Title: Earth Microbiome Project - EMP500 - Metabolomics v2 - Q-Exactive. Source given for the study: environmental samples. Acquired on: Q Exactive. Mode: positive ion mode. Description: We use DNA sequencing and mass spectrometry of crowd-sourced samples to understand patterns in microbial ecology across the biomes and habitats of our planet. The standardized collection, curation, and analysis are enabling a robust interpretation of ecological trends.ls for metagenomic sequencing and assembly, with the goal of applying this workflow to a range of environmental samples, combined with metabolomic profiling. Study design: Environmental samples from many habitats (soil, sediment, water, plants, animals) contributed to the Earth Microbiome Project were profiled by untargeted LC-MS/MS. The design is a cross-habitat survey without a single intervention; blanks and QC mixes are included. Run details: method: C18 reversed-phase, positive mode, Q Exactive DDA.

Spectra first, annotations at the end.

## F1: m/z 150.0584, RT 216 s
56.050 100 <C3H6N+>; 104.053 94 <C4H10NS+>; 133.032 71 <C5H9O2S+>; 61.011 37 <C2H5S+>; 102.055 27 <C4H8NO2+>; 87.026 13 <C4H7S+>; 74.060 10 <C3H8NO+>; 150.057 9 <precursor>; 94.073 5; 74.024 5 <C2H4NO2+>; 105.070 4; 93.070 3; 85.029 3 <C4H5O2+>; 79.054 3; 108.053 2; 132.089 2; 107.049 2; 108.089 2; 91.054 2; 92.058 2; 122.068 2; 80.058 2; 81.070 2; 84.044 2 <C4H6NO+>; 123.081 2; 122.105 2; 95.049 2; 95.085 1
## F2: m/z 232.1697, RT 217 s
232.169 100 <precursor>; 120.081 41 <C8H10N+>; 214.159 24 <C15H20N+>; 119.073 21 <C8H9N+•>; 130.065 13 <C9H8N+>; 84.081 8 <C5H10N+>; 70.065 8 <C4H8N+>; 105.070 7 <C8H9+>; 91.054 6 <C7H7+>; 95.085 6 <C7H11+>; 69.070 6 <C5H9+>; 140.107 4 <C8H14NO+>; 117.070 4 <C9H9+>; 214.090 4; 144.080 4 <C10H10N+>; 67.054 4 <C5H7+>; 86.006 3; 72.081 3 <C4H10N+>; 204.174 3 <C14H22N+>; 143.044 3; 132.080 3 <C9H10N+>; 168.084 3; 55.055 3 <C4H7+>; 118.065 3 <C8H8N+>; 186.095 3; 81.070 3 <C6H9+>; 93.070 2 <C7H9+>; 187.078 2
## F3: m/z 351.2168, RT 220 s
165.127 100 <C11H17O+>; 109.101 68 <C8H13+>; 351.216 47 <precursor>; 191.143 33 <C13H19O+>; 95.049 31 <C6H7O+>; 109.065 30 <C7H9O+>; 83.049 28 <C5H7O+>; 247.169 23 <C16H23O2+>; 333.206 21 <C20H29O4+>; 81.070 19 <C6H9+>; 207.138 16 <C13H19O2+>; 151.075 16 <C9H11O2+>; 205.159 15 <C14H21O+>; 135.080 13 <C9H11O+>; 221.153 12 <C14H21O2+>; 95.085 12 <C7H11+>; 107.086 12 <C8H11+>; 121.101 11 <C9H13+>; 273.185 11 <C18H25O2+>; 87.044 10 <C4H7O2+>; 208.146 10 <C13H20O2+•>; 71.049 10 <C4H7O+>; 123.080 10 <C8H11O+>; 135.117 10 <C10H15+>; 69.070 10 <C5H9+>; 315.195 10 <C20H27O3+>; 127.112 9 <C8H15O+>; 111.044 9 <C6H7O2+>
## F4: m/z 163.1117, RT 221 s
163.112 100 <precursor>; 145.101 45 <C11H13+>; 117.070 35 <C9H9+>; 93.070 28 <C7H9+>; 107.085 24 <C8H11+>; 121.101 23 <C9H13+>; 121.065 18 <C8H9O+>; 79.054 15 <C6H7+>; 135.117 15 <C10H15+>; 107.049 15 <C7H7O+>; 135.080 15 <C9H11O+>; 91.054 14 <C7H7+>; 105.070 13 <C8H9+>; 119.085 10 <C9H11+>; 81.070 8 <C6H9+>; 95.049 7 <C6H7O+>; 69.034 7 <C4H5O+>; 130.078 5 <C10H10+•>; 57.034 5 <C3H5O+>; 145.065 5; 67.055 5 <C5H7+>; 55.018 5 <C3H3O+>; 71.049 4 <C4H7O+>; 81.034 3 <C5H5O+>; 55.055 3 <C4H7+>; 83.049 3 <C5H7O+>; 69.070 3 <C5H9+>; 143.086 3
## F5: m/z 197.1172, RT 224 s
95.085 100 <C7H11+>; 169.122 30 <C10H17O2+>; 197.117 27 <precursor>; 109.101 26 <C8H13+>; 123.117 13 <C9H15+>; 151.112 11 <C10H15O+>; 155.085 8; 107.086 7 <C8H11+>; 67.055 7 <C5H7+>; 81.070 7 <C6H9+>; 133.101 6 <C10H13+>; 169.101 6; 134.096 6; 169.141 5; 93.070 5 <C7H9+>; 179.107 5 <C11H15O2+>; 141.070 5; 121.101 4 <C9H13+>; 81.034 4; 91.054 4; 109.065 4; 95.049 4; 105.070 4; 111.044 3; 69.070 3; 84.081 3; 123.080 3; 179.085 3
## F6: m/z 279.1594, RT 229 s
165.127 100 <C11H17O+>; 115.039 34 <C5H7O3+>; 95.049 26 <C6H7O+>; 109.065 14 <C7H9O+>; 279.160 11 <precursor>; 205.086 10 <C12H13O3+>; 107.086 9 <C8H11+>; 147.117 9 <C11H15+>; 86.097 8; 81.070 8 <C6H9+>; 120.081 7; 95.085 7 <C7H11+>; 137.046 7; 93.070 6 <C7H9+>; 97.028 5 <C5H5O2+>; 67.055 5 <C5H7+>; 135.117 5 <C10H15+>; 121.101 4 <C9H13+>; 87.044 4 <C4H7O2+>; 105.070 4; 109.101 4; 121.065 4; 84.081 3; 119.085 3; 209.080 3; 91.054 3; 79.054 3; 69.070 3
## F7: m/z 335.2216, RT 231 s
109.101 100 <C8H13+>; 191.143 88 <C13H19O+>; 335.221 37 <precursor>; 165.127 27 <C11H17O+>; 81.070 21 <C6H9+>; 135.080 17 <C9H11O+>; 109.065 14 <C7H9O+>; 207.138 14 <C13H19O2+>; 195.101 11 <C11H15O3+>; 67.055 11 <C5H7+>; 69.070 11 <C5H9+>; 123.080 10 <C8H11O+>; 93.070 10 <C7H9+>; 95.049 9 <C6H7O+>; 95.085 9 <C7H11+>; 287.200 8 <C19H27O2+>; 107.085 8 <C8H11+>; 317.211 8 <C20H29O3+>; 83.049 6 <C5H7O+>; 161.096 6 <C11H13O+>; 127.112 6 <C8H15O+>; 145.101 6 <C11H13+>; 119.085 6 <C9H11+>; 121.101 6 <C9H13+>; 71.049 5 <C4H7O+>; 79.054 5 <C6H7+>; 219.138 5 <C14H19O2+>; 299.200 5 <C20H27O2+>
## F8: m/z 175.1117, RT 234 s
175.112 100 <precursor>; 119.086 42 <C9H11+>; 129.070 21 <C10H9+>; 133.101 12 <C10H13+>; 105.070 11 <C8H9+>; 91.054 11 <C7H7+>; 157.101 10 <C12H13+>; 70.065 9; 60.056 7; 147.080 7 <C10H11O+>; 116.071 6; 147.117 6 <C11H15+>; 131.086 6 <C10H11+>; 133.065 5 <C9H9O+>; 130.097 3; 117.070 2 <C9H9+>; 79.054 2 <C6H7+>; 142.078 2; 93.070 2 <C7H9+>; 145.101 2 <C11H13+>; 158.093 2; 81.070 2 <C6H9+>; 55.018 2; 107.085 1; 72.081 1; 81.034 1; 67.055 1; 69.070 1
## F9: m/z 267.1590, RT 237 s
109.101 100 <C8H13+>; 189.127 22 <C13H17O+>; 207.138 17 <C13H19O2+>; 249.148 17 <C15H21O3+>; 221.154 12 <C14H21O2+>; 127.112 11 <C8H15O+>; 161.132 9 <C12H17+>; 147.080 8 <C10H11O+>; 267.158 7 <precursor>; 111.044 6 <C6H7O2+>; 67.055 5 <C5H7+>; 231.138 5 <C15H19O2+>; 105.070 5 <C8H9+>; 93.070 4 <C7H9+>; 119.085 4; 95.085 3; 121.101 3; 107.086 3; 69.070 3; 81.070 3; 85.065 3; 213.127 3; 145.101 3; 133.101 3; 171.117 2; 173.096 2; 161.096 2; 95.049 2
## F10: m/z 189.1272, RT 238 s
189.127 100 <precursor>; 147.080 65 <C10H11O+>; 105.070 42 <C8H9+>; 119.086 30 <C9H11+>; 161.096 19 <C11H13O+>; 133.101 19 <C10H13+>; 129.070 16 <C10H9+>; 91.054 16 <C7H7+>; 143.086 16 <C11H11+>; 121.065 14 <C8H9O+>; 145.101 14 <C11H13+>; 133.065 12 <C9H9O+>; 171.117 12 <C13H15+>; 161.132 11 <C12H17+>; 93.070 11 <C7H9+>; 81.070 10 <C6H9+>; 147.117 10 <C11H15+>; 107.049 10 <C7H7O+>; 107.086 8 <C8H11+>; 117.070 8 <C9H9+>; 174.104 7 <C12H14O+•>; 171.080 6; 86.097 6; 79.054 6 <C6H7+>; 145.065 6 <C10H9O+>; 67.055 6 <C5H7+>; 69.034 6 <C4H5O+>; 95.085 5 <C7H11+>
## F11: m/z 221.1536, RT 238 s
221.153 100 <precursor>; 85.065 24 <C5H9O+>; 133.065 19 <C9H9O+>; 119.086 18 <C9H11+>; 147.080 17 <C10H11O+>; 150.058 16; 105.070 16 <C8H9+>; 161.133 15 <C12H17+>; 121.101 15 <C9H13+>; 109.065 14 <C7H9O+>; 161.096 14 <C11H13O+>; 93.070 14 <C7H9+>; 163.112 13 <C11H15O+>; 107.049 13 <C7H7O+>; 145.101 12 <C11H13+>; 133.101 11 <C10H13+>; 107.086 11 <C8H11+>; 91.054 11 <C7H7+>; 135.117 10 <C10H15+>; 175.112 10 <C12H15O+>; 72.081 10; 203.107 9; 79.054 9 <C6H7+>; 81.070 9 <C6H9+>; 129.070 9; 157.101 9 <C12H13+>; 143.086 8 <C11H11+>; 121.065 8 <C8H9O+>
## F12: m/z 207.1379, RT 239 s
109.101 100 <C8H13+>; 165.127 81 <C11H17O+>; 207.138 69 <precursor>; 119.086 68 <C9H11+>; 161.133 68 <C12H17+>; 147.117 67 <C11H15+>; 107.086 62 <C8H11+>; 147.080 59 <C10H11O+>; 105.070 55 <C8H9+>; 189.127 52 <C13H17O+>; 133.101 49 <C10H13+>; 107.049 46 <C7H7O+>; 161.096 41 <C11H13O+>; 93.070 40 <C7H9+>; 95.086 38 <C7H11+>; 137.060 34 <C8H9O2+>; 91.054 33 <C7H7+>; 133.065 32 <C9H9O+>; 95.049 24 <C6H7O+>; 67.055 23 <C5H7+>; 79.054 23 <C6H7+>; 81.070 20 <C6H9+>; 143.086 19 <C11H11+>; 121.101 19 <C9H13+>; 171.117 18 <C13H15+>; 109.065 18 <C7H9O+>; 129.070 17 <C10H9+>; 69.070 16 <C5H9+>
## F13: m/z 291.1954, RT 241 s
291.195 100 <precursor>; 273.185 48 <C18H25O2+>; 109.101 46 <C8H13+>; 81.070 26 <C6H9+>; 119.086 23 <C9H11+>; 93.070 22 <C7H9+>; 145.101 21 <C11H13+>; 95.086 21 <C7H11+>; 105.070 20 <C8H9+>; 131.086 20 <C10H11+>; 79.054 20 <C6H7+>; 161.096 19 <C11H13O+>; 69.070 17 <C5H9+>; 67.055 17 <C5H7+>; 157.101 17 <C12H13+>; 91.054 17 <C7H7+>; 107.085 17 <C8H11+>; 117.070 16 <C9H9+>; 135.080 16 <C9H11O+>; 133.101 16 <C10H13+>; 149.096 15 <C10H13O+>; 107.049 15 <C7H7O+>; 147.117 15 <C11H15+>; 129.070 15 <C10H9+>; 147.081 14 <C10H11O+>; 171.117 14 <C13H15+>; 109.065 13 <C7H9O+>; 97.065 13 <C6H9O+>
## F14: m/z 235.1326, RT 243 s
123.044 100 <C7H7O2+>; 107.085 22 <C8H11+>; 93.070 16 <C7H9+>; 147.080 15 <C10H11O+>; 79.054 15 <C6H7+>; 119.085 15 <C9H11+>; 171.117 14 <C13H15+>; 235.131 14 <precursor>; 121.065 14 <C8H9O+>; 189.127 13 <C13H17O+>; 161.132 12 <C12H17+>; 105.070 12 <C8H9+>; 67.055 11 <C5H7+>; 81.070 11 <C6H9+>; 91.054 10 <C7H7+>; 86.096 9; 95.049 9 <C6H7O+>; 137.060 9 <C8H9O2+>; 107.049 9 <C7H7O+>; 143.086 9 <C11H11+>; 217.122 9 <C14H17O2+>; 161.096 8 <C11H13O+>; 133.101 8 <C10H13+>; 95.085 8 <C7H11+>; 129.070 8 <C10H9+>; 133.065 6 <C9H9O+>; 199.112 6 <C14H15O+>; 121.101 6 <C9H13+>
## F15: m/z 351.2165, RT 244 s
351.216 100 <precursor>; 109.065 64 <C7H9O+>; 247.169 59 <C16H23O2+>; 191.143 59 <C13H19O+>; 121.065 47 <C8H9O+>; 81.070 45 <C6H9+>; 333.206 43 <C20H29O4+>; 165.128 39 <C11H17O+>; 109.101 38 <C8H13+>; 83.049 35 <C5H7O+>; 95.049 30 <C6H7O+>; 205.159 28 <C14H21O+>; 273.184 22 <C18H25O2+>; 95.086 21 <C7H11+>; 315.195 21 <C20H27O3+>; 151.112 21 <C10H15O+>; 93.070 20 <C7H9+>; 135.080 20 <C9H11O+>; 121.101 19 <C9H13+>; 69.070 19 <C5H9+>; 99.044 19 <C5H7O2+>; 203.143 18 <C14H19O+>; 291.196 18 <C18H27O3+>; 87.044 17 <C4H7O2+>; 145.101 17 <C11H13+>; 163.112 17 <C11H15O+>; 149.060 16 <C9H9O2+>; 67.055 16 <C5H7+>
## F16: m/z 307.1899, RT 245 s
109.101 100 <C8H13+>; 151.075 28 <C9H11O2+>; 127.112 17 <C8H15O+>; 109.065 13 <C7H9O+>; 67.055 7 <C5H7+>; 289.179 5; 307.194 5 <precursor>; 81.070 4 <C6H9+>; 69.070 3; 123.080 3; 93.070 3; 95.086 3; 107.086 3; 135.080 3; 79.054 2; 119.086 2; 71.049 2; 271.169 2; 95.049 2; 91.054 2; 84.081 2; 137.060 2; 145.101 2; 105.070 2; 121.065 2; 149.096 2; 137.096 2; 85.028 2
## F17: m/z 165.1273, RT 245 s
165.127 100 <precursor>; 95.049 71 <C6H7O+>; 109.065 21 <C7H9O+>; 147.117 11 <C11H15+>; 107.086 11 <C8H11+>; 119.086 7 <C9H11+>; 105.070 7 <C8H9+>; 81.070 4 <C6H9+>; 91.054 4 <C7H7+>; 81.034 4 <C5H5O+>; 95.085 4 <C7H11+>; 137.096 3; 147.080 3; 83.086 2; 121.101 2; 93.070 2; 67.055 2; 120.081 2; 123.080 2; 55.055 2; 79.054 2; 137.132 2; 69.070 2; 123.117 1; 109.101 1; 121.065 1; 83.049 1; 57.034 1
## F18: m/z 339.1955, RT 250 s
339.195 100 <precursor>; 321.185 42 <C22H25O2+>; 131.086 20 <C10H11+>; 109.065 18 <C7H9O+>; 81.070 17 <C6H9+>; 105.070 17 <C8H9+>; 91.054 15 <C7H7+>; 169.101 15 <C13H13+>; 79.054 15 <C6H7+>; 135.080 14 <C9H11O+>; 93.070 14 <C7H9+>; 143.086 14 <C11H11+>; 119.086 14 <C9H11+>; 107.086 14 <C8H11+>; 129.070 13 <C10H9+>; 293.190 13 <C21H25O+>; 181.101 13 <C14H13+>; 155.085 13 <C12H11+>; 117.070 12 <C9H9+>; 183.117 12 <C14H15+>; 185.096 12 <C13H13O+>; 145.101 12 <C11H13+>; 95.086 12 <C7H11+>; 167.086 11 <C13H11+>; 157.101 11 <C12H13+>; 121.065 11 <C8H9O+>; 303.174 11 <C22H23O+>; 211.112 11 <C15H15O+>
## F19: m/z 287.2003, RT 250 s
109.101 100 <C8H13+>; 287.200 42 <precursor>; 161.096 13 <C11H13O+>; 67.055 8 <C5H7+>; 191.143 7 <C13H19O+>; 135.080 7 <C9H11O+>; 127.112 5 <C8H15O+>; 69.070 5 <C5H9+>; 131.086 4 <C10H11+>; 81.070 4 <C6H9+>; 71.049 4 <C4H7O+>; 107.086 4; 269.189 4; 119.086 3; 157.101 3; 171.117 3; 145.101 3; 95.086 3; 93.070 3; 213.128 3; 133.101 3; 149.096 3; 121.101 3; 173.132 3; 159.117 3; 143.086 3; 149.133 3; 85.065 2
## F20: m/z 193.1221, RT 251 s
193.122 100 <precursor>; 151.112 40 <C10H15O+>; 111.044 38 <C6H7O2+>; 95.049 35 <C6H7O+>; 133.101 28 <C10H13+>; 175.112 16 <C12H15O+>; 147.117 15 <C11H15+>; 91.054 14 <C7H7+>; 105.070 14 <C8H9+>; 135.080 13 <C9H11O+>; 129.070 9 <C10H9+>; 149.096 9 <C10H13O+>; 119.085 8 <C9H11+>; 109.065 8 <C7H9O+>; 69.070 7 <C5H9+>; 93.070 7 <C7H9+>; 131.085 7 <C10H11+>; 81.070 7 <C6H9+>; 157.101 6 <C12H13+>; 83.049 6 <C5H7O+>; 83.086 6 <C6H11+>; 67.055 5 <C5H7+>; 107.085 5 <C8H11+>; 133.065 5 <C9H9O+>; 79.054 5 <C6H7+>; 147.080 5 <C10H11O+>; 97.065 4 <C6H9O+>; 107.049 4 <C7H7O+>
## F21: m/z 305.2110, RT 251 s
109.101 100 <C8H13+>; 135.080 31 <C9H11O+>; 107.086 17 <C8H11+>; 127.112 15; 149.096 14 <C10H13O+>; 305.212 13 <precursor>; 81.070 11 <C6H9+>; 67.055 11 <C5H7+>; 93.070 11 <C7H9+>; 121.101 10 <C9H13+>; 95.086 10 <C7H11+>; 133.101 9 <C10H13+>; 95.049 9 <C6H7O+>; 131.085 9 <C10H11+>; 109.065 9 <C7H9O+>; 105.070 7 <C8H9+>; 161.096 7 <C11H13O+>; 119.086 7 <C9H11+>; 287.202 7; 97.065 7 <C6H9O+>; 69.070 7 <C5H9+>; 79.054 6 <C6H7+>; 171.117 6 <C13H15+>; 85.065 6 <C5H9O+>; 145.101 6 <C11H13+>; 91.054 6 <C7H7+>; 287.163 5; 147.080 5 <C10H11O+>
## F22: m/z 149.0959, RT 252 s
107.049 100 <C7H7O+>; 149.096 92 <precursor>; 93.070 29 <C7H9+>; 107.085 16 <C8H11+>; 79.054 14 <C6H7+>; 121.101 11 <C9H13+>; 81.070 9 <C6H9+>; 91.054 8 <C7H7+>; 131.086 7 <C10H11+>; 121.065 6 <C8H9O+>; 105.070 5 <C8H9+>; 55.018 4 <C3H3O+>; 67.055 3; 69.070 3; 95.049 3; 103.054 2; 55.055 2; 104.053 2; 56.050 2; 81.034 2; 95.085 1; 133.032 1

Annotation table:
F1 (150.0584): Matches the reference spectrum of Methionine. Formula C5H11NO2S, ion [M+H]+, structure CSCCC(N)C(=O)O. Belongs to Carboxylic acids and derivatives.
F2 (232.1697): The ion is C15H22NO+. Confidence 0.99.
F3 (351.2168): The ion is C20H31O5+.
F4 (163.1117): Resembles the [M+H-2H2O]+ spectrum of Dihydrojasmonic Acid (CCCCCC1C(=O)CCC1CC(=O)O, m/z 177.1274); the precursor differs by -CH2. (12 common, 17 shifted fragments) Ion formula C11H15O+. The link is tentative.
F5 (197.1172): The ion is C11H17O3+.
F6 (279.1594): The ion is C16H23O4+.
F7 (335.2216): The ion is C20H31O4+. Confidence 1.00.
F8 (175.1117): The ion is best explained as C12H15O+.
F9 (267.1590): The ion is C15H23O4+.
F10 (189.1272): The ion is C13H17O+. Confidence 1.00.
F11 (221.1536): The ion is C14H21O2+. Confidence 0.99.
F12 (207.1379): The ion is C13H19O2+.
F13 (291.1954): The ion is best explained as C18H27O3+. May be an in-source fragment of F15.
F14 (235.1326): The ion is C14H19O3+. Confidence 1.00.
F15 (351.2165): The ion is C20H31O5+. Confidence 0.99.
F16 (307.1899): The ion is C18H27O4+.
F17 (165.1273): The ion is C11H17O+. Confidence 1.00. Possibly an in-source product of F15.
F18 (339.1955): The ion is C22H27O3+.
F19 (287.2003): The ion is C19H27O2+. Confidence 1.00.
F20 (193.1221): The ion is C12H17O2+. Confidence 1.00.
F21 (305.2110): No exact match. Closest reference: FA 18:3;O2 ([M+H-H2O]+ 293.2111), shifted by +12.0000 (+C). (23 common, 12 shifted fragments) That gives C19H29O3+. The formula is firmer than the structure.
F22 (149.0959): The ion is C10H13O+.
